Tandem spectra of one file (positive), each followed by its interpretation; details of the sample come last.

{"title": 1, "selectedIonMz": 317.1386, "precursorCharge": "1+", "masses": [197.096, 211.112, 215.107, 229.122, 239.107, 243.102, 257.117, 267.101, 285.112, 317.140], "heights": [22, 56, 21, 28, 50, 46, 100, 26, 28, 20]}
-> Composition C18H21O5+; not identified further. (p = 1.00). Observed at 366 s.
Assigned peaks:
- 197.096: C14H13O+ loss of C4H8O4
- 211.112: C15H15O+ loss of C3H6O4
- 215.107: C14H15O2+ loss of C4H6O3
- 229.122: C15H17O2+ loss of C3H4O3
- 239.107: C16H15O2+ loss of C2H6O3
- 243.102: C15H15O3+ loss of C3H6O2
- 257.117: C16H17O3+ loss of C2H4O2
- 267.101: C17H15O3+ loss of CH6O2
- 285.112: C17H17O4+ loss of CH4O
- 317.140: C18H21O5+ (precursor)

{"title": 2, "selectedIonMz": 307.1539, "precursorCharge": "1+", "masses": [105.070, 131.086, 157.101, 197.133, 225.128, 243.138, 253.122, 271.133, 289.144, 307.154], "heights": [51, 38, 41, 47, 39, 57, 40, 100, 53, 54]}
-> Composition C17H23O5+; not identified further. (p = 1.00). Observed at 369 s.
Assigned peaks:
- 105.070: C8H9+
- 157.101: C12H13+ loss of C5H10O5
- 197.133: C15H17+ loss of C2H6O5
- 225.128: C16H17O+ loss of CH6O4
- 243.138: C16H19O2+ loss of CH2O2 + H2O
- 253.122: C17H17O2+ loss of 3 H2O
- 271.133: C17H19O3+ loss of 2 H2O
- 289.144: C17H21O4+ loss of H2O
- 307.154: C17H23O5+ (precursor)

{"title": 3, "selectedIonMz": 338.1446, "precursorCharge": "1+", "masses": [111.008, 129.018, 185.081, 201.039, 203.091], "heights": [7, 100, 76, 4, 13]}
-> Ion C13H24NO9+, likely [M+NH4]+ of C13H20O9; structure open. Likely class: Carboxylic acids and derivatives. (p = 0.99). Observed at 370 s.
Ranked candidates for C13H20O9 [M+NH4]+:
- CCCCOC(=O)CC(O)(CC(=O)OC(C)C(=O)O)C(=O)O (in silico): 0.10
- CCOC(=O)CC(O)(CC(=O)OCC(=O)OC)C(=O)OCC: 0.04
- none of these: 0.86
Assigned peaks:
- 111.008: C5H3O3+
- 129.018: C5H5O4+
- 185.081: C9H13O4+ loss of C4H11NO5
- 203.091: C9H15O5+ loss of C4H9NO4

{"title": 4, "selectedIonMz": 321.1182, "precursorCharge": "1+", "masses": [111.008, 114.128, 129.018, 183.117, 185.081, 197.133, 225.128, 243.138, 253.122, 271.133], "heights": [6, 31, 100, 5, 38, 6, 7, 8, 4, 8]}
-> Composition C13H21O9+; not identified further. Another ion of the same compound would help confirm this. (p = 0.91). Observed at 371 s.
Assigned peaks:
- 111.008: C5H3O3+
- 129.018: C5H5O4+ loss of C8H16O5
- 185.081: C9H13O4+ loss of C4H8O5

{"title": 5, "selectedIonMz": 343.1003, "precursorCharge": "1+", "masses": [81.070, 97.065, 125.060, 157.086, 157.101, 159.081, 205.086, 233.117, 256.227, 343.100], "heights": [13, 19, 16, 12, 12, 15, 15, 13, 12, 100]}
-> Ion C13H20NaO9+, likely [M+Na]+ of C13H20O9; structure open. Likely class: Carboxylic acids and derivatives. Another ion of the same compound would help confirm this. (p = 0.92). Observed at 371 s.
Assigned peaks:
- 81.070: C6H9+
- 97.065: C6H9O+
- 125.060: C7H9O2+
- 157.086: C8H13O3+ loss of C5H7NaO6
- 157.101: C12H13+ loss of CH7NaO9
- 159.081: C11H11O+ loss of C2H9NaO8
- 205.086: C12H13O3+ loss of CH7NaO6
- 343.100: C13H20NaO9+ (precursor)

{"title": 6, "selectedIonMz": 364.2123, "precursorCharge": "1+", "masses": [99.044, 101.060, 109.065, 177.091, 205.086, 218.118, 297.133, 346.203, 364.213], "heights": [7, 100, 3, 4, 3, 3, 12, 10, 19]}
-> Ion formula probably C20H30NO5+. (p = 0.72). Observed at 377 s.
Assigned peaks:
- 99.044: C5H7O2+
- 101.060: C5H9O2+
- 364.213: C20H30NO5+ (precursor)

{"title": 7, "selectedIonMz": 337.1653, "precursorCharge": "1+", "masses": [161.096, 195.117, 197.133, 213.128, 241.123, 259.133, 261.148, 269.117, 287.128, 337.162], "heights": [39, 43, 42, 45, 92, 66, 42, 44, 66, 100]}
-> No annotation. Observed at 377 s.

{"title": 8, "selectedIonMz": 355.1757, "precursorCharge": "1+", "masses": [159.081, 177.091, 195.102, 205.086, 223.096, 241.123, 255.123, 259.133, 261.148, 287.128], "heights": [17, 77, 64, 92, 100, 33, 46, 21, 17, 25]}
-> Ion formula probably C18H27O7+. (p = 0.72). Observed at 378 s.
Assigned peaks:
- 159.081: C11H11O+ loss of C7H16O6
- 177.091: C11H13O2+ loss of C7H14O5
- 195.102: C11H15O3+ loss of C7H12O4
- 205.086: C12H13O3+ loss of C6H14O4
- 223.096: C12H15O4+ loss of C6H12O3
- 241.123: C16H17O2+ loss of C2H10O5
- 255.123: C13H19O5+ loss of C5H8O2
- 259.133: C16H19O3+ loss of C2H8O4
- 261.148: C16H21O3+ loss of C2H6O4
- 287.128: C17H19O4+ loss of CH8O3

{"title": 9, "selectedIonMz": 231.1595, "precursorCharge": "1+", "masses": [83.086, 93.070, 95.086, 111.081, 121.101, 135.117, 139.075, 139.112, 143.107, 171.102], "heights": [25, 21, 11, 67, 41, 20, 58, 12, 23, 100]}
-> Ion C12H23O4+, likely [M+H]+ of C12H22O4; structure open. (p = 0.98). Observed at 391 s.
Assigned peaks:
- 83.086: C6H11+ loss of C6H12O4
- 93.070: C7H9+ loss of C5H14O4
- 95.086: C7H11+ loss of C5H12O4
- 111.081: C7H11O+ loss of C5H12O3
- 121.101: C9H13+ loss of C3H10O4
- 135.117: C10H15+ loss of C2H8O4
- 139.112: C9H15O+ loss of C3H8O3
- 143.107: C8H15O2+ loss of C4H8O2
- 171.102: C9H15O3+ loss of C3H8O

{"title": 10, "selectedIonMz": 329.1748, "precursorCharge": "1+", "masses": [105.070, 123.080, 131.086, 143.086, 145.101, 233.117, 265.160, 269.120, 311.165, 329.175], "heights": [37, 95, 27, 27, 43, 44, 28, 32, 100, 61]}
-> Composition C20H25O4+; not identified further. (p = 1.00). Observed at 400 s.
Assigned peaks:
- 105.070: C8H9+
- 123.080: C8H11O+
- 143.086: C11H11+ loss of C9H14O4
- 233.117: C14H17O3+ loss of C6H8O
- 265.160: C19H21O+ loss of CH2O2 + H2O
- 311.165: C20H23O3+ loss of H2O
- 329.175: C20H25O4+ (precursor)

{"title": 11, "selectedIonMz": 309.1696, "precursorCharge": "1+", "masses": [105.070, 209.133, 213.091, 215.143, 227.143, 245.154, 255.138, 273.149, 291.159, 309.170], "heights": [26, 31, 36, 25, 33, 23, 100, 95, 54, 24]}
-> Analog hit: 5,8-Dihydroxy-3,5,8-trimethyl-4a,5,6,7,7a,8,9,9a-octahydroazuleno[6,5-b]furan-2(4H)-one | CC1=C2CC3C(CCC3(C)O)C(C)(O)CC2OC1=O | [M+H]+ | delta +42.0106 | +C2H2O. (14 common, 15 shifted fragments) So [M+H]+ of C17H24O5. The link is tentative. Observed at 403 s.
Assigned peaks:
- 105.070: C8H9+
- 213.091: C14H13O2+ loss of C3H12O3
- 227.143: C16H19O+ loss of CH6O4
- 245.154: C16H21O2+ loss of CH2O2 + H2O
- 255.138: C17H19O2+ loss of 3 H2O
- 273.149: C17H21O3+ loss of 2 H2O
- 291.159: C17H23O4+ loss of H2O
- 309.170: C17H25O5+ (precursor)

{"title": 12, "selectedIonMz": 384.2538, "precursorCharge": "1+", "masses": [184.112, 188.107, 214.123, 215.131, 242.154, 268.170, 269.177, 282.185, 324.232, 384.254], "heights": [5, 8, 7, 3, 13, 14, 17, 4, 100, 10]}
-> Composition C24H34NO3+; not identified further. (p = 0.99). Observed at 405 s.
Assigned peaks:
- 184.112: C13H14N+
- 188.107: C12H14NO+ loss of C12H20O2
- 214.123: C14H16NO+ loss of C10H18O2
- 242.154: C16H20NO+ loss of C8H14O2
- 268.170: C18H22NO+ loss of C6H12O2
- 269.177: C18H23NO+•
- 282.185: C19H24NO+ loss of C5H10O2
- 324.232: C22H30NO+ loss of C2H4O2
- 384.254: C24H34NO3+ (precursor)

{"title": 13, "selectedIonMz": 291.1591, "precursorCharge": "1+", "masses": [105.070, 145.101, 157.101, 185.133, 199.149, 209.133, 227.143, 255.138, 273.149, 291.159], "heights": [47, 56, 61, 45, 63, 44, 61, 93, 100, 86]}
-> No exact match. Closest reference: Damsin, C=C1C(=O)OC2C1CCC(C)C1CCC(=O)C12C ([M+H]+ 249.1485), shifted by +42.0106 (+C2H2O). (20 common, 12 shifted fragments) Formula C17H22O4, [M+H]+. The formula is firmer than the structure. Observed at 407 s.
Assigned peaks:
- 105.070: C8H9+ loss of C9H14O4
- 157.101: C12H13+ loss of C5H10O4
- 185.133: C14H17+ loss of C3H6O4
- 227.143: C16H19O+ loss of CH2O2 + H2O
- 255.138: C17H19O2+ loss of 2 H2O
- 273.149: C17H21O3+ loss of H2O
- 291.159: C17H23O4+ (precursor)

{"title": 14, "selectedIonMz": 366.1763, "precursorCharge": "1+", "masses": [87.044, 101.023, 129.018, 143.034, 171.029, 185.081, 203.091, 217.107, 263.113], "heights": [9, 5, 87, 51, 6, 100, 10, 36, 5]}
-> Ion C15H28NO9+, likely [M+NH4]+ of C15H24O9; structure open. Likely class: Carboxylic acids and derivatives. (p = 0.98). Observed at 407 s.
Assigned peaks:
- 87.044: C4H7O2+
- 101.023: C4H5O3+
- 129.018: C5H5O4+
- 143.034: C6H7O4+
- 171.029: C7H7O5+ loss of C8H21NO4
- 185.081: C9H13O4+ loss of C6H15NO5
- 203.091: C9H15O5+ loss of C6H13NO4
- 217.107: C10H17O5+ loss of C5H11NO4
- 263.113: C11H19O7+ loss of C4H9NO2

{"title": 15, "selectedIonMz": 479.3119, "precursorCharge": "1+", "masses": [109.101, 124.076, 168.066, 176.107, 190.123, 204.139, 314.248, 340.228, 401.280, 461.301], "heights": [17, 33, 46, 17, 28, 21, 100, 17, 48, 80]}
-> Composition C26H43N2O6+; not identified further. (p = 1.00). Observed at 416 s.
Assigned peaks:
- 109.101: C8H13+
- 124.076: C7H10NO+
- 168.066: C8H10NO3+
- 176.107: C11H14NO+
- 190.123: C12H16NO+
- 204.139: C13H18NO+
- 314.248: C21H32NO+ loss of C5H11NO5
- 401.280: C24H37N2O3+ loss of C2H6O3
- 461.301: C26H41N2O5+ loss of H2O

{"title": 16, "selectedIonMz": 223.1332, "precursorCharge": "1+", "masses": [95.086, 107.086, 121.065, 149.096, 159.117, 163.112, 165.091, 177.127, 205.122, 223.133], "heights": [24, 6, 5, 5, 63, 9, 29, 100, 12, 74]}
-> Ion C13H19O3+, likely [M+H]+ of C13H18O3; structure open. (p = 0.75). Observed at 416 s.
Assigned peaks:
- 95.086: C7H11+ loss of C6H8O3
- 107.086: C8H11+ loss of C5H8O3
- 121.065: C8H9O+ loss of C5H10O2
- 149.096: C10H13O+ loss of C3H6O2
- 159.117: C12H15+ loss of CH2O2 + H2O
- 163.112: C11H15O+ loss of C2H4O2
- 165.091: C10H13O2+ loss of C3H6O
- 177.127: C12H17O+ loss of CH2O2
- 205.122: C13H17O2+ loss of H2O
- 223.133: C13H19O3+ (precursor)

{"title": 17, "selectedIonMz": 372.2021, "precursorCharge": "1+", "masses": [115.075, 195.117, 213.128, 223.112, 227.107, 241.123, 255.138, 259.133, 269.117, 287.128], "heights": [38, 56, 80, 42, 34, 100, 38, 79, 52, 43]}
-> Composition C18H30NO7+; not identified further. (p = 0.99). Observed at 419 s.
Assigned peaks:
- 115.075: C6H11O2+
- 195.117: C15H15+ loss of C3H15NO7
- 213.128: C15H17O+ loss of C3H13NO6
- 223.112: C16H15O+ loss of C2H15NO6
- 227.107: C15H15O2+ loss of C3H15NO5
- 241.123: C16H17O2+ loss of C2H13NO5
- 255.138: C17H19O2+ loss of CH11NO5
- 259.133: C16H19O3+ loss of C2H11NO4
- 269.117: C17H17O3+ loss of CH13NO4
- 287.128: C17H19O4+ loss of CH11NO3

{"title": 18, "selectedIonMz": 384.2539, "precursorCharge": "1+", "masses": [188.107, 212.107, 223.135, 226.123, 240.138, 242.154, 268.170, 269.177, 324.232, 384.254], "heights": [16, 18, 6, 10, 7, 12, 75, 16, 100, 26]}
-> Composition C24H34NO3+; not identified further. (p = 0.99). Observed at 425 s.
Assigned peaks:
- 188.107: C12H14NO+ loss of C12H20O2
- 212.107: C14H14NO+ loss of C10H20O2
- 226.123: C15H16NO+ loss of C9H18O2
- 240.138: C16H18NO+ loss of C8H16O2
- 242.154: C16H20NO+ loss of C8H14O2
- 268.170: C18H22NO+ loss of C6H12O2
- 269.177: C18H23NO+•
- 324.232: C22H30NO+ loss of C2H4O2
- 384.254: C24H34NO3+ (precursor)

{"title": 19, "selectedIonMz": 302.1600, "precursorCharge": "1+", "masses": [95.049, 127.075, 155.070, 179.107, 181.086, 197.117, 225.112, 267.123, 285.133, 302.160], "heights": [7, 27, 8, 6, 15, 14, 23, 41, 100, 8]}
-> Ion C14H24NO6+, likely [M+NH4]+ of C14H20O6; structure open. (p = 1.00). Observed at 426 s.
Assigned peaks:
- 95.049: C6H7O+
- 127.075: C7H11O2+ loss of C7H13NO4
- 155.070: C8H11O3+ loss of C6H13NO3
- 179.107: C11H15O2+ loss of C3H9NO4
- 181.086: C10H13O3+ loss of C4H11NO3
- 197.117: C11H17O3+ loss of C3H7NO3
- 225.112: C12H17O4+ loss of C2H7NO2
- 267.123: C14H19O5+ loss of H2O + NH3
- 285.133: C14H21O6+ loss of NH3
- 302.160: C14H24NO6+ (precursor)

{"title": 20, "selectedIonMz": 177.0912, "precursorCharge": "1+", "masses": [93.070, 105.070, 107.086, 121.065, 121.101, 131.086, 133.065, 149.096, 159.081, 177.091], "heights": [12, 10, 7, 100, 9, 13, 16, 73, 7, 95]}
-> Composition C11H13O2+; not identified further. (p = 0.99). Observed at 427 s.
Assigned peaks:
- 93.070: C7H9+ loss of C4H4O2
- 105.070: C8H9+ loss of C3H4O2
- 107.086: C8H11+ loss of C3H2O2
- 121.065: C8H9O+ loss of C3H4O
- 121.101: C9H13+ loss of C2O2
- 133.065: C9H9O+ loss of C2H4O
- 149.096: C10H13O+ loss of CO
- 159.081: C11H11O+ loss of H2O
- 177.091: C11H13O2+ (precursor)

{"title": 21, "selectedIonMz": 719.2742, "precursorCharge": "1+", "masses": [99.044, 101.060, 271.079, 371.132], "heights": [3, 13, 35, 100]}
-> Ion C30H48NaO18+, likely [2M+Na]+ of C15H24O9; structure open. Likely class: Carboxylic acids and derivatives. Another ion of the same compound would help confirm this. (p = 0.92). Observed at 428 s.
Assigned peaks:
- 101.060: C5H9O2+
- 271.079: C10H16NaO7+
- 371.132: C15H24NaO9+

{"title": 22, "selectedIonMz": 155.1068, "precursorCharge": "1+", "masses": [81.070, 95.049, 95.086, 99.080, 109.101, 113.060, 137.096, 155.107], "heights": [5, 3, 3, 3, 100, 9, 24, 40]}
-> Ion C9H15O2+, likely [M+H]+ of C9H14O2; structure open. (p = 0.97). Observed at 431 s.
Ranked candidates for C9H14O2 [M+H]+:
- 2-nonen-4-olide, CCCCCC1C=CC(=O)O1: 0.43
- 2-butan-2-yl-2,3-dihydropyran-6-one, CCC(C)C1CC=CC(=O)O1: 0.05
- 2-butyl-3-methyl-2H-furan-5-one, CCCCC1OC(=O)C=C1C: 0.03
- none of these: 0.49
Assigned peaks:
- 81.070: C6H9+ loss of C3H6O2
- 109.101: C8H13+ loss of CH2O2
- 113.060: C6H9O2+ loss of C3H6
- 137.096: C9H13O+ loss of H2O
- 155.107: C9H15O2+ (precursor)

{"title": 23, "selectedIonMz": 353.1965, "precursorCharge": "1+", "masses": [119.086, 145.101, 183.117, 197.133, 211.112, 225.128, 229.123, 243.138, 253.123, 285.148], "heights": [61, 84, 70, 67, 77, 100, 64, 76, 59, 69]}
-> Ion C19H29O6+, likely [M+H]+ of C19H28O6; structure open. (p = 0.97). Observed at 433 s.
Assigned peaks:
- 119.086: C9H11+
- 183.117: C14H15+ loss of C5H14O6
- 225.128: C16H17O+ loss of C3H12O5
- 243.138: C16H19O2+ loss of C3H10O4
- 253.123: C17H17O2+ loss of C2H12O4
- 285.148: C18H21O3+ loss of CH8O3

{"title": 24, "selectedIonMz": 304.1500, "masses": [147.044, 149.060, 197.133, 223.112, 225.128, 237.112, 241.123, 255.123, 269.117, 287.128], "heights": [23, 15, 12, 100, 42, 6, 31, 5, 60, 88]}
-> Not annotated. Observed at 434 s.

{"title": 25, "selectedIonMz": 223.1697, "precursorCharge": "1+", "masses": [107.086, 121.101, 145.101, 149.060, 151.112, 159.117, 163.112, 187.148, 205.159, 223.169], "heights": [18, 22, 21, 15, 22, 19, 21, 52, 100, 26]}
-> Ion C14H23O2+, likely [M+H]+ of C14H22O2; structure open. (p = 0.81). Observed at 435 s.
Assigned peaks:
- 107.086: C8H11+ loss of C6H12O2
- 121.101: C9H13+ loss of C5H10O2
- 151.112: C10H15O+ loss of C4H8O
- 159.117: C12H15+ loss of C2H8O2
- 163.112: C11H15O+ loss of C3H8O
- 187.148: C14H19+ loss of 2 H2O
- 205.159: C14H21O+ loss of H2O
- 223.169: C14H23O2+ (precursor)

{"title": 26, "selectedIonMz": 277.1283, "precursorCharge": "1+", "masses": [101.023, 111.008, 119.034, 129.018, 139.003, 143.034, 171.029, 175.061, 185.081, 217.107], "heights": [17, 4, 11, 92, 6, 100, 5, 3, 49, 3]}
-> Ion C12H21O7+, likely [M+H]+ of C12H20O7; structure open. Likely class: Carboxylic acids and derivatives. (p = 0.99). Observed at 437 s.
Ranked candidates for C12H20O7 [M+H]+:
- CCCCOC(=O)CC(O)(CC(=O)OC)C(=O)OC: 0.50
- none of these: 0.50
Assigned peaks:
- 101.023: C4H5O3+ loss of C8H16O4
- 119.034: C4H7O4+ loss of C8H14O3
- 129.018: C5H5O4+ loss of C7H16O3
- 143.034: C6H7O4+ loss of C6H14O3
- 185.081: C9H13O4+ loss of C3H8O3

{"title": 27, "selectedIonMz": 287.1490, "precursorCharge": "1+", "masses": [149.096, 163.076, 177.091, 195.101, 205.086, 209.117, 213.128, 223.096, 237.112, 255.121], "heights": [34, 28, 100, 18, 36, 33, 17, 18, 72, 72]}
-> Composition C14H23O6+; not identified further. Another ion of the same compound would help confirm this. (p = 0.96). Observed at 437 s.
Assigned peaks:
- 149.096: C10H13O+ loss of C4H10O5
- 177.091: C11H13O2+ loss of C3H10O4
- 195.101: C11H15O3+ loss of C3H8O3
- 205.086: C12H13O3+ loss of C2H10O3
- 209.117: C12H17O3+ loss of C2H6O3
- 223.096: C12H15O4+ loss of C2H8O2
- 237.112: C13H17O4+ loss of CH6O2

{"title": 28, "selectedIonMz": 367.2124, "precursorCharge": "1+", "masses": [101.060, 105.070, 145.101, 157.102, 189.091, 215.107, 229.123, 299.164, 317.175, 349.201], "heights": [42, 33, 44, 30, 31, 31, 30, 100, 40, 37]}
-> Composition C20H31O6+; not identified further. Another ion of the same compound would help confirm this. (p = 0.95). Observed at 439 s.
Assigned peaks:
- 101.060: C5H9O2+
- 105.070: C8H9+
- 157.102: C12H13+
- 189.091: C12H13O2+ loss of C8H18O4
- 299.164: C19H23O3+ loss of CH8O3
- 317.175: C19H25O4+ loss of CH6O2
- 349.201: C20H29O5+ loss of H2O

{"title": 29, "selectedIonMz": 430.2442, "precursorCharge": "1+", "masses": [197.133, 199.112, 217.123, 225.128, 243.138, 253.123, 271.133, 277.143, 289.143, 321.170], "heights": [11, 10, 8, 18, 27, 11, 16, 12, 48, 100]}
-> Ion C21H36NO8+, likely [M+NH4]+ of C21H32O8; structure open. (p = 0.99). Observed at 440 s.
Assigned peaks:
- 197.133: C15H17+
- 199.112: C14H15O+
- 217.123: C14H17O2+
- 225.128: C16H17O+
- 321.170: C18H25O5+ loss of C3H11NO3

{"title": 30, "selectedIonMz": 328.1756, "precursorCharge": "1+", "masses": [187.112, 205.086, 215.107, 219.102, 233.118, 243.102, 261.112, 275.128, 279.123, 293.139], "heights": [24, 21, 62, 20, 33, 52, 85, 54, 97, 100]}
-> Ion C16H26NO6+, likely [M+NH4]+ of C16H22O6; structure open. (p = 0.93). Observed at 445 s.
Assigned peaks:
- 187.112: C13H15O+ loss of C3H11NO5
- 215.107: C14H15O2+ loss of C2H11NO4
- 219.102: C13H15O3+ loss of C3H11NO3
- 233.118: C14H17O3+ loss of C2H9NO3
- 243.102: C15H15O3+ loss of CH11NO3
- 261.112: C15H17O4+ loss of CH9NO2
- 275.128: C16H19O4+ loss of 2 H2O + NH3
- 279.123: C15H19O5+ loss of CH7NO
- 293.139: C16H21O5+ loss of H2O + NH3

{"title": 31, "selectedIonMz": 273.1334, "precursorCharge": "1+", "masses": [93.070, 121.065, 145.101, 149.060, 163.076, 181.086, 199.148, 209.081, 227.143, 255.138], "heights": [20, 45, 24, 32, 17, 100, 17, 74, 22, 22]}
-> Ion C13H21O6+, likely [M+H]+ of C13H20O6; structure open. (p = 0.93). Observed at 445 s.
Ranked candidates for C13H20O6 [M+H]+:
- trimethyl (E)-hept-3-ene-1,1,7-tricarboxylate, COC(=O)CCCC=CCC(C(=O)OC)C(=O)OC: 0.12
- C=C(C(=O)OC)C(CCCCC(=O)OC)C(=O)OC (in silico): 0.05
- none of these: 0.83
Assigned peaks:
- 93.070: C7H9+ loss of C6H12O6
- 121.065: C8H9O+ loss of C5H12O5
- 149.060: C9H9O2+ loss of C4H12O4
- 163.076: C10H11O2+ loss of C3H10O4
- 181.086: C10H13O3+ loss of C3H8O3
- 209.081: C11H13O4+ loss of C2H8O2

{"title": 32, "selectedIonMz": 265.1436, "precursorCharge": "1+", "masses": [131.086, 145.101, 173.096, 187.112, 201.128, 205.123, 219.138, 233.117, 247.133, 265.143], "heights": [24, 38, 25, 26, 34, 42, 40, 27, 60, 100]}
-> Composition C15H21O4+; not identified further. (p = 1.00). Observed at 448 s.
Assigned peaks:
- 173.096: C12H13O+ loss of C3H8O3
- 187.112: C13H15O+ loss of C2H6O3
- 201.128: C14H17O+ loss of CH2O2 + H2O
- 205.123: C13H17O2+ loss of C2H4O2
- 219.138: C14H19O2+ loss of CH2O2
- 233.117: C14H17O3+ loss of CH4O
- 247.133: C15H19O3+ loss of H2O
- 265.143: C15H21O4+ (precursor)

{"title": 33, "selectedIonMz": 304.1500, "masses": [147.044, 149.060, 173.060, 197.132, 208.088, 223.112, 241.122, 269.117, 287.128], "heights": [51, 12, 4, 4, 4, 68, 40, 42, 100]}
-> No annotation. Observed at 449 s.

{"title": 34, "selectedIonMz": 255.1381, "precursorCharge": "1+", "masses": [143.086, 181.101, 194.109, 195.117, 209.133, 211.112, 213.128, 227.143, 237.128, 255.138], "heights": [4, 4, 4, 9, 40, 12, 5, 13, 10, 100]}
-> Composition C17H19O2+; not identified further. (p = 1.00). Observed at 452 s.
Assigned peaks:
- 143.086: C11H11+ loss of C6H8O2
- 181.101: C14H13+ loss of C3H6O2
- 194.109: C15H14+•
- 195.117: C15H15+ loss of C2H4O2
- 209.133: C16H17+ loss of CH2O2
- 211.112: C15H15O+ loss of C2H4O
- 213.128: C15H17O+ loss of C2H2O
- 227.143: C16H19O+ loss of CO
- 237.128: C17H17O+ loss of H2O
- 255.138: C17H19O2+ (precursor)

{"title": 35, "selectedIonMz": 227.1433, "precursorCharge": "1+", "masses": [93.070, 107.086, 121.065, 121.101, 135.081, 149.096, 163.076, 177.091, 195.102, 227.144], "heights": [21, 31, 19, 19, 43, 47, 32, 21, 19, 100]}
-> Composition C16H19O+; not identified further. (p = 0.95). Observed at 454 s.
Assigned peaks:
- 93.070: C7H9+ loss of C9H10O
- 107.086: C8H11+ loss of C8H8O
- 121.065: C8H9O+ loss of C8H10
- 121.101: C9H13+ loss of C7H6O
- 135.081: C9H11O+ loss of C7H8
- 149.096: C10H13O+ loss of C6H6
- 227.144: C16H19O+ (precursor)

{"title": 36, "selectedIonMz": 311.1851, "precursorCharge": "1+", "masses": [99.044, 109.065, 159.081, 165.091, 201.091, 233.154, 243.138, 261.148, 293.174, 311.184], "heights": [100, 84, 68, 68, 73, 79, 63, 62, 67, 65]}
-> Composition C17H27O5+; not identified further. Another ion of the same compound would help confirm this. (p = 0.97). Observed at 461 s.
Assigned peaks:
- 99.044: C5H7O2+
- 109.065: C7H9O+
- 159.081: C11H11O+ loss of C6H16O4
- 165.091: C10H13O2+ loss of C7H14O3
- 233.154: C15H21O2+ loss of C2H6O3
- 243.138: C16H19O2+ loss of CH8O3
- 311.184: C17H27O5+ (precursor)

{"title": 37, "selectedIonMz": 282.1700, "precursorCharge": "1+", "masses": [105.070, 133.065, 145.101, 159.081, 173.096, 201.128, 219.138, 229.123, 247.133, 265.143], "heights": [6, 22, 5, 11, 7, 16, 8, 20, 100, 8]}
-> Ion C15H24NO4+, likely [M+NH4]+ of C15H20O4; structure open. Likely class: Prenol lipids. (p = 1.00). Observed at 471 s.
Assigned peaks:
- 105.070: C8H9+ loss of C7H15NO4
- 133.065: C9H9O+ loss of C6H15NO3
- 173.096: C12H13O+ loss of C3H11NO3
- 201.128: C14H17O+ loss of CH7NO3
- 219.138: C14H19O2+ loss of CH5NO2
- 229.123: C15H17O2+ loss of 2 H2O + NH3
- 247.133: C15H19O3+ loss of H2O + NH3
- 265.143: C15H21O4+ loss of NH3

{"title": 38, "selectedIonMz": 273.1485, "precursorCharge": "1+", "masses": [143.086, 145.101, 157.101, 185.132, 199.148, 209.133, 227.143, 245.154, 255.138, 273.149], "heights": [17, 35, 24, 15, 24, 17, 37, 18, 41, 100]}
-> Level 3: related to the [M+H-2H2O]+ ion of a known compound, C=C1C(=O)OC2C1CCC(C)C(CCC(=O)O)C2(C)O, with +C2H2 (+26.0157 Da). (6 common, 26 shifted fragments) Ion formula C17H21O3+. The link is tentative. Observed at 474 s.
Assigned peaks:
- 143.086: C11H11+ loss of C6H10O3
- 157.101: C12H13+ loss of C5H8O3
- 185.132: C14H17+ loss of C3H4O3
- 199.148: C15H19+ loss of C2H2O3
- 209.133: C16H17+ loss of CH2O2 + H2O
- 227.143: C16H19O+ loss of CH2O2
- 245.154: C16H21O2+ loss of CO
- 255.138: C17H19O2+ loss of H2O
- 273.149: C17H21O3+ (precursor)

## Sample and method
Source given for the study: environmental samples
Instrument: Q Exactive
Sample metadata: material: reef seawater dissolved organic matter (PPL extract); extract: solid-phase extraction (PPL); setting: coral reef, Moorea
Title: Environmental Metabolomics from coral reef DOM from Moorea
